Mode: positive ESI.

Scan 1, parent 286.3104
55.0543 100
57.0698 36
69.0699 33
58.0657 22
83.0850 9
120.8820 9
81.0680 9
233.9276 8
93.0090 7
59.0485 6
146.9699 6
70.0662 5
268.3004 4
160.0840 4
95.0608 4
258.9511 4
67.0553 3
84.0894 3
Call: Ion C18H40NO+, likely [M+H]+ of C18H39NO; structure open. Confidence 0.97. Eluted at 1.8 min.

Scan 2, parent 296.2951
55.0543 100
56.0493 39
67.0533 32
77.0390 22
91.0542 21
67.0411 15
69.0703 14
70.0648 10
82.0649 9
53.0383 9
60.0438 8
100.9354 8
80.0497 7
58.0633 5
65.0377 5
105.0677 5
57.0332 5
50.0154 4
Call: Ion formula C19H38NO+; adduct and structure open. Confidence 0.94. Eluted at 1.4 min.

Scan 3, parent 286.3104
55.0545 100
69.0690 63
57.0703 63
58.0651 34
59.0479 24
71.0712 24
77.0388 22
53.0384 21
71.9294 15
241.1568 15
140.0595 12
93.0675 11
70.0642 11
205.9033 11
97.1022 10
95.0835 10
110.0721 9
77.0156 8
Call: Ion C18H40NO+, likely [M+H]+ of C18H39NO; structure open. Confidence 0.93. Eluted at 1.8 min.

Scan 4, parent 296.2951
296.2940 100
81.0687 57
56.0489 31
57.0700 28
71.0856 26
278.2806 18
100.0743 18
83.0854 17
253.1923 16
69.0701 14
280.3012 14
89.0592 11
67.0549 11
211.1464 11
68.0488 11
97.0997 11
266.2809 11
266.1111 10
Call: Ion formula C19H38NO+; adduct and structure open. Confidence 0.95. Eluted at 1.5 min.

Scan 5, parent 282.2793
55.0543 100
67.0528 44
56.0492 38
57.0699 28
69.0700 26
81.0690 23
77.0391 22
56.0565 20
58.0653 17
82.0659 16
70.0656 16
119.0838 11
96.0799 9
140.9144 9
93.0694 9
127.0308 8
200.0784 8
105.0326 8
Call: Ion formula C18H36NO+; adduct and structure open. Confidence 1.00. Eluted at 1.2 min.

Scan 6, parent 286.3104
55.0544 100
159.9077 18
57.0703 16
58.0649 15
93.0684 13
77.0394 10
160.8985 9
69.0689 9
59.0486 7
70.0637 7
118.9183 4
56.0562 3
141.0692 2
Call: Ion C18H40NO+, likely [M+H]+ of C18H39NO; structure open. Confidence 0.94. Eluted at 1.9 min.

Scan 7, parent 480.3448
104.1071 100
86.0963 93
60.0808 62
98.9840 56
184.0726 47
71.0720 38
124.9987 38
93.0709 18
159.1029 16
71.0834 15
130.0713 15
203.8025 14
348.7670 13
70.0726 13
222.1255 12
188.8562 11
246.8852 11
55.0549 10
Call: Ion formula C24H51NO6P+; adduct and structure open. Confidence 1.00. Eluted at 1.8 min.

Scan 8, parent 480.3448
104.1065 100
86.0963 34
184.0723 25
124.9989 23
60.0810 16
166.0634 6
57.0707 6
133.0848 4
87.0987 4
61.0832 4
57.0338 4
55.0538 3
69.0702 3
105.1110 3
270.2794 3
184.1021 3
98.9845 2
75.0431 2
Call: Ion formula C24H51NO6P+; adduct and structure open. Class: Glycerophospholipids. Confidence 1.00. Eluted at 1.6 min.

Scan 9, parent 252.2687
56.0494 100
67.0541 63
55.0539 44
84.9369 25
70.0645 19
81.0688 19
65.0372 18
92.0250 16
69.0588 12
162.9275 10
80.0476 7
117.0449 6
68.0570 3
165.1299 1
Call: Ion formula C17H34N+; adduct and structure open. Confidence 0.95. Eluted at 1.0 min.
Chance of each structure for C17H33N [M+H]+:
  1-ethyl-4-hexyl-2,3,4,6,7,8,9,9a-octahydro-1H-quinolizine, CCCCCCC1CCC(CC)C2CCCCN12: 8%
  cyverine, CN(CCC1CCCCC1)CCC1CCCCC1: 4%
  C=CCCCC1CCCC(CCCCCCC)N1 (in silico): 3%
  something else: 85%

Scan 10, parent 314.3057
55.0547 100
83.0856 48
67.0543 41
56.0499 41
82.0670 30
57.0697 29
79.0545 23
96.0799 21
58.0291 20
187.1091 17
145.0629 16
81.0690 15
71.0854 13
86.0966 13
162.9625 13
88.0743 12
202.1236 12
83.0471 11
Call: Ion formula C19H40NO2+; adduct and structure open. Confidence 0.99. Eluted at 1.5 min.

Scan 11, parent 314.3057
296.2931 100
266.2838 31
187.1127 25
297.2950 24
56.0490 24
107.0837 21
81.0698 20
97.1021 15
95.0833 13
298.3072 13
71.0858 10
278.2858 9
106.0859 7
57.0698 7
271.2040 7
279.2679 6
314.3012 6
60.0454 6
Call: Ion C19H40NO2+, likely [M+H]+ of C19H39NO2; structure open. Confidence 0.93. Eluted at 1.5 min.

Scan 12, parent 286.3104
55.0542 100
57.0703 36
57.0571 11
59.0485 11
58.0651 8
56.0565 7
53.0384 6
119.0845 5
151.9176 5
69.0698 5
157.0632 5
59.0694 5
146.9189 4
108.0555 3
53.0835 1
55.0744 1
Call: Ion formula C18H40NO+; adduct and structure open. Confidence 1.00. Eluted at 1.8 min.

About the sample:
Organism: Tunicata
Acquired on: 6545 Q-TOF LC/MS
Preparation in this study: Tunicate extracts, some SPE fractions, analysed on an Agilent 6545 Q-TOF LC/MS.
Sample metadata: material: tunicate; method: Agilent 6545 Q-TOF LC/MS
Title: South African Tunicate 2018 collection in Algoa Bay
